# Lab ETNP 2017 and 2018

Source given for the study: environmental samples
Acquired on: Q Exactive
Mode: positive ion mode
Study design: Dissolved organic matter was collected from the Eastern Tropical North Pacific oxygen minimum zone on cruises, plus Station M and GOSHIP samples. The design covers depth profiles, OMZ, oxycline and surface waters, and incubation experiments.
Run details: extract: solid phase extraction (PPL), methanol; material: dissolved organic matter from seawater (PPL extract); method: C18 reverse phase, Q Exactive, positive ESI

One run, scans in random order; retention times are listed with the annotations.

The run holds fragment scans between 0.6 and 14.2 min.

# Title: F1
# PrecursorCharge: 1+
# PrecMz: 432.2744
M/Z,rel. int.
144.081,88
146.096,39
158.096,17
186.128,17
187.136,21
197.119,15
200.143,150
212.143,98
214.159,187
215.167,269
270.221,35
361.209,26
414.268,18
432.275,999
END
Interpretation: Level 4: C25H37NO5 | [M+H]+. Eluted at 334 s.

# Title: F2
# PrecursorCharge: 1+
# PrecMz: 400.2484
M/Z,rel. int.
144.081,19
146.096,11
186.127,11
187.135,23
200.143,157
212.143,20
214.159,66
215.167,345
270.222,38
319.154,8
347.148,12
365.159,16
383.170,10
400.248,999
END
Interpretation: Best ion formula, uncertain: C24H34NO4+. Eluted at 342 s.

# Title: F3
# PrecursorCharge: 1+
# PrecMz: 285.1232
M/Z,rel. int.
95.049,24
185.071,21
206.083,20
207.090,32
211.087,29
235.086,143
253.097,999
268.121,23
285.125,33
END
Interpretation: Ion C16H17N2O3+, likely [M+H]+ of C16H16N2O3; structure open. Eluted at 262 s.

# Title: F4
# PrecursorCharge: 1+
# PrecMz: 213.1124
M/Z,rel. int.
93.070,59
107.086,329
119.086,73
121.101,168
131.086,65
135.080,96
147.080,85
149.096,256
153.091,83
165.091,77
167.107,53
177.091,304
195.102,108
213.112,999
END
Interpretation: Ion C11H17O4+, likely [M+H]+ of C11H16O4; structure open. Eluted at 231 s.

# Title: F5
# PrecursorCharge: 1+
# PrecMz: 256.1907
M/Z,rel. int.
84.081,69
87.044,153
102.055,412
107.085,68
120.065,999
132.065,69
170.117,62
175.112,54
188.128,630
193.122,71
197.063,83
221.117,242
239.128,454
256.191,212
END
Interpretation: Ion formula C14H26NO3+; adduct and structure open. Eluted at 304 s.

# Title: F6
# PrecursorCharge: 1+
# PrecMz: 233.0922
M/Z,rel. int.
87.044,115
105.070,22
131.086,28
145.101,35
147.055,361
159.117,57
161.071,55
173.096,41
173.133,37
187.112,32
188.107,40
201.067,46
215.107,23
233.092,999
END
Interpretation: Ion C12H13N2O3+, likely [M+H]+ of C12H12N2O3; structure open. Eluted at 324 s.
Structure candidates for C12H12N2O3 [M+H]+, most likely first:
  23% methyl 3-(4-oxoquinazolin-3-yl)propanoate, COC(=O)CCn1cnc2ccccc2c1=O
  77% something else

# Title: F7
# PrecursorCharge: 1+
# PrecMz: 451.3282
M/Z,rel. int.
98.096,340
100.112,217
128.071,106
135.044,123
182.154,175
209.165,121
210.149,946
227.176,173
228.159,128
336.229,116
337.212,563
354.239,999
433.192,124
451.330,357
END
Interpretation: Ion C24H43N4O4+, likely [M+H]+ of C24H42N4O4; structure open. Likely class: Lactams. Eluted at 286 s.
Structure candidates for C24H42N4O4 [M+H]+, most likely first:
  15% O=C1CCCCC(=O)NCCCCCCNC(=O)CCCCC(=O)NCCCCC=CN1 (in silico)
  85% something else

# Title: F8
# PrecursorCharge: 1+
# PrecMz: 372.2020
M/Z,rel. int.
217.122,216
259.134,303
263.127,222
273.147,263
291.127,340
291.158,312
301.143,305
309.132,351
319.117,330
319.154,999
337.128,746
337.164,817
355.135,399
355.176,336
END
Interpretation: Ion C18H30NO7+, likely [M+NH4]+ of C18H26O7; structure open. Eluted at 302 s.

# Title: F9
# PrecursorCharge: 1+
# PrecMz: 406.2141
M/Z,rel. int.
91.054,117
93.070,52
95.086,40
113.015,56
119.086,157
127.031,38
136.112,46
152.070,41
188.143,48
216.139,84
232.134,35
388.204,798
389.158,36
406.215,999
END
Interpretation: Ion C23H33ClNO3+, likely [M+H]+ of C23H32ClNO3; structure open. Eluted at 331 s.
Structure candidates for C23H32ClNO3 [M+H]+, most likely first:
  19% halichlorine, CC1C=CC(O)C=C(Cl)CCOC(=O)C2=CCC3CCCC4(CCCC14)N3C2
  81% something else

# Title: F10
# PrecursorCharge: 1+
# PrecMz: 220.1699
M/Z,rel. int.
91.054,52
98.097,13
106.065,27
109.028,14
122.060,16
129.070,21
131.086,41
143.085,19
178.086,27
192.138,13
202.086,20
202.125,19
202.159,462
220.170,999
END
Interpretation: Ion C14H22NO+, likely [M+H]+ of C14H21NO; structure open. Eluted at 264 s.

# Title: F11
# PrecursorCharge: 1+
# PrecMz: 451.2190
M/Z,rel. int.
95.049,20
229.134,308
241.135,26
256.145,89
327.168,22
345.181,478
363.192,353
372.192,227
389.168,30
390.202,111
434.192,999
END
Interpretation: Best ion formula, uncertain: C21H31N4O7+. Eluted at 305 s.

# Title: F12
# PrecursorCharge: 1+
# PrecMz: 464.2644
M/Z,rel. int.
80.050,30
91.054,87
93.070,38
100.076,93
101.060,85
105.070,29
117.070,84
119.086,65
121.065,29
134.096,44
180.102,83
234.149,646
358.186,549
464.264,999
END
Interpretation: Ion formula C25H38NO7+; adduct and structure open. Eluted at 333 s.

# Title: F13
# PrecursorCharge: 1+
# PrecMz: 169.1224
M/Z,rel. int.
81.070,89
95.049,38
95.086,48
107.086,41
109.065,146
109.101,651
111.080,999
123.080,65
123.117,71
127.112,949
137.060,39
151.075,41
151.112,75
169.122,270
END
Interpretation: Ion formula C10H17O2+; adduct and structure open. Eluted at 275 s.

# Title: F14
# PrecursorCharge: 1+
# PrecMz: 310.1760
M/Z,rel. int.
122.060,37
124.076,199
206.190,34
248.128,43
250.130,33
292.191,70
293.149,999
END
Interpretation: Best ion formula, uncertain: C15H24N3O4+. Eluted at 241 s.

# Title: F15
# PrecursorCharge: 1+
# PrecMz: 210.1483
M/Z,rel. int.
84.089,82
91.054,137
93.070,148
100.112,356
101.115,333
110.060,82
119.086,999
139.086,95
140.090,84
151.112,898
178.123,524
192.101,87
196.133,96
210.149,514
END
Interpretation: Ion formula C12H20NO2+; adduct and structure open. Eluted at 177 s.

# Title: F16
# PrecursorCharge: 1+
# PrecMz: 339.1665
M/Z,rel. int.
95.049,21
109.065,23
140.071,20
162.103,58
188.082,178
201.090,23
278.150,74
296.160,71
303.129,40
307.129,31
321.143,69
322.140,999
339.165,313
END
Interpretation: Ion C15H23N4O5+, likely [M+H]+ of C15H22N4O5; structure open. Eluted at 212 s.
Structure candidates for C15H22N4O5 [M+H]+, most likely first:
  14% Cc1cc2nc(NC(N)=O)n(CC(O)C(O)C(O)CO)c2cc1C (in silico)
  86% something else

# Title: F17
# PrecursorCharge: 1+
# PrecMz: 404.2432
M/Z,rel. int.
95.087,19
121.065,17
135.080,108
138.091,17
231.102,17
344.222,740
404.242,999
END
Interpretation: Ion C23H34NO5+, likely [M+H]+ of C23H33NO5; structure open. Eluted at 362 s.

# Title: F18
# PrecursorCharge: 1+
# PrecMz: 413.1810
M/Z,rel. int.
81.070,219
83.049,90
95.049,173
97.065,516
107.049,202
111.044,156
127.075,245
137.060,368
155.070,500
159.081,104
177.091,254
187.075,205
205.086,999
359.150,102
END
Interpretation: Ion C20H29O9+, likely [M+H]+ of C20H28O9; structure open. Eluted at 228 s.

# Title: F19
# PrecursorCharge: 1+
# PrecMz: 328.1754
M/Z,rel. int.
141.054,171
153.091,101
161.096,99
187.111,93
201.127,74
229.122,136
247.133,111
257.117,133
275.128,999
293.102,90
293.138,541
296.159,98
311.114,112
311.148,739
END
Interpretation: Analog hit: Isolactarorufin | CC1(C)CC2C(C1)C(C)(O)C13CC1(COC3=O)C2O | [M+NH4]+ | delta +43.9898 | +CO2. So [M+NH4]+ of C16H22O6. The formula is firmer than the structure. Eluted at 206 s.

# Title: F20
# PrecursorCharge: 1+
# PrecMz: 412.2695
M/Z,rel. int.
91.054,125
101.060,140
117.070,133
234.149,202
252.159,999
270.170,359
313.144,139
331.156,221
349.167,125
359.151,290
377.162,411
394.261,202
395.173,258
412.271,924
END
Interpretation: Ion formula C22H38NO6+; adduct and structure open. Eluted at 305 s.

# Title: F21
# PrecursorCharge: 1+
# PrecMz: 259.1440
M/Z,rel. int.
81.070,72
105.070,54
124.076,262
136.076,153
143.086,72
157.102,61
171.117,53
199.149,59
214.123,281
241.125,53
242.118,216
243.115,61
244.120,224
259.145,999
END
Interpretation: Ion C15H19N2O2+, likely [M+H]+ of C15H18N2O2; structure open. Eluted at 350 s.

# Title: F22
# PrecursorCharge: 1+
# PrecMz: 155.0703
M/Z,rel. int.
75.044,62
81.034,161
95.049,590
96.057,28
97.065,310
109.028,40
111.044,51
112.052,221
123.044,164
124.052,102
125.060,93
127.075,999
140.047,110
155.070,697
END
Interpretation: Ion formula C8H11O3+; adduct and structure open. Eluted at 356 s.

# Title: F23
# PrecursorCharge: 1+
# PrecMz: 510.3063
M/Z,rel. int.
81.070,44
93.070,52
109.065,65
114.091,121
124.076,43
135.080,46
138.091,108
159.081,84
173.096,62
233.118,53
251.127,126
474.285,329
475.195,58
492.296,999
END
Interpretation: Ion formula C27H44NO8+; adduct and structure open. Eluted at 339 s.

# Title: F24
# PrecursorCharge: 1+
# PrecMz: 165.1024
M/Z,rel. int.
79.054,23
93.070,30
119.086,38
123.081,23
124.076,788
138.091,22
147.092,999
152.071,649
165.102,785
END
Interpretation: Ion formula C9H13N2O+; adduct and structure open. Likely class: Pyridines and derivatives. Eluted at 249 s.

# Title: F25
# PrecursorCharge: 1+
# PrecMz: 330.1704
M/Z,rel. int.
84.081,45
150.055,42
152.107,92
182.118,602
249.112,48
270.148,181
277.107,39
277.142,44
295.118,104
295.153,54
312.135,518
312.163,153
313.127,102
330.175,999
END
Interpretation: Best ion formula, uncertain: C19H24NO4+. Eluted at 235 s.

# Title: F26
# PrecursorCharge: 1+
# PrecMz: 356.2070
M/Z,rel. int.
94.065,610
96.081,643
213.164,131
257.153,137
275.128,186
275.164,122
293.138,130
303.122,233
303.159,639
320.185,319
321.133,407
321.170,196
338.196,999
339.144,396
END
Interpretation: Ion formula C18H30NO6+; adduct and structure open. Eluted at 272 s.

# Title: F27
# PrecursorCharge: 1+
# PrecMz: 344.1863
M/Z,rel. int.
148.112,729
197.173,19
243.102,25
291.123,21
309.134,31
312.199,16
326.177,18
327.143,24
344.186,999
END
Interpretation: Best ion formula, uncertain: C20H26NO4+. Eluted at 252 s.

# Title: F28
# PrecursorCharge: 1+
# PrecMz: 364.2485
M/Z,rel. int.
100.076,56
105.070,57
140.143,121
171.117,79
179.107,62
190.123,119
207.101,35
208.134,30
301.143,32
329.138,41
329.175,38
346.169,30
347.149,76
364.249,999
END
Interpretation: Best ion formula, uncertain: C21H34NO4+. Eluted at 364 s.

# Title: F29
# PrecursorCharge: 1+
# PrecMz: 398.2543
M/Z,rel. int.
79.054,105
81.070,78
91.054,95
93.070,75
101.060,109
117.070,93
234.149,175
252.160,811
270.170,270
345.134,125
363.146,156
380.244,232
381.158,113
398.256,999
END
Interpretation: Best ion formula, uncertain: C21H36NO6+. Eluted at 258 s.

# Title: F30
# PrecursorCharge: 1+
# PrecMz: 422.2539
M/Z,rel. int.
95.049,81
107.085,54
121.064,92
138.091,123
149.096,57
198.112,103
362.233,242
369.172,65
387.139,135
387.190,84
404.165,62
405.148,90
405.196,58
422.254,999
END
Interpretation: Ion formula C23H36NO6+; adduct and structure open. Eluted at 312 s.
